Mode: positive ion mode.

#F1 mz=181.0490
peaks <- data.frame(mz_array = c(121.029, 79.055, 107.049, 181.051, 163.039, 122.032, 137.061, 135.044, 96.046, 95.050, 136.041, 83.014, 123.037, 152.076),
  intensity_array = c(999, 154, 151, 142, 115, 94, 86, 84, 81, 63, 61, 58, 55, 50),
  assignment = c("C7H5O2+ (C2H4O2 lost)", "C6H7+", "C7H7O+ (C2H2O3 lost)", "C9H9O4+ precursor", "C9H7O3+ (H2O lost)", NA, NA, "C8H7O2+ (CH2O2 lost)", NA, "C6H7O+ (C3H2O3 lost)", NA, "C4H3O2+ (C5H6O2 lost)", NA, NA))
Assignment: Likely formula C9H8O4 ([M+H]+, ion C9H9O4+). Estimated probability 0.92. Retention 8.4 min.

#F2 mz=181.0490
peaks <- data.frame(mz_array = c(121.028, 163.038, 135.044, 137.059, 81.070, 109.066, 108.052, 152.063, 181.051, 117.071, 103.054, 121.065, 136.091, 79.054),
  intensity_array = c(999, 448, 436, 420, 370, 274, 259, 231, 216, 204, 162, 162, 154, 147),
  assignment = c("C7H5O2+ (C2H4O2 lost)", "C9H7O3+ (H2O lost)", "C8H7O2+ (CH2O2 lost)", "C8H9O2+ (CO2 lost)", "C6H9+ (C3O4 lost)", NA, NA, NA, "C9H9O4+ precursor", NA, "C8H7+ (CH2O4 lost)", NA, NA, "C6H7+"))
Assignment: The ion is C9H9O4+. Estimated probability 1.00. Retention 8.4 min.

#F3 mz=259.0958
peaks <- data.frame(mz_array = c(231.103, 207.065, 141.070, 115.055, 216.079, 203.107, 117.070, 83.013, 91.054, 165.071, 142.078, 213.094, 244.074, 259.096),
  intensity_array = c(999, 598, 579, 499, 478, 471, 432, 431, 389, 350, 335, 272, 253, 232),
  assignment = c("C14H15O3+ (CO lost)", "C11H11O4+ (C4H4 lost)", "C11H9+", "C9H7+", "C13H12O3+•", "C13H15O2+ (C2O2 lost)", "C9H9+", "C4H3O2+", "C7H7+", "C13H9+ (C2H6O4 lost)", "C11H10+•", NA, "C14H12O4+•", "C15H15O4+ precursor"))
Assignment: The ion is C15H15O4+. Estimated probability 0.99. Retention 8.5 min.

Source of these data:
Organism or sample type: Penicillium chrysogenum
Mass spectrometer: impact II
Preparation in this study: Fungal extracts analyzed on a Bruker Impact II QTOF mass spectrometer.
Material: fungal extract
Study: Set of Amazonian fungal strains part 3
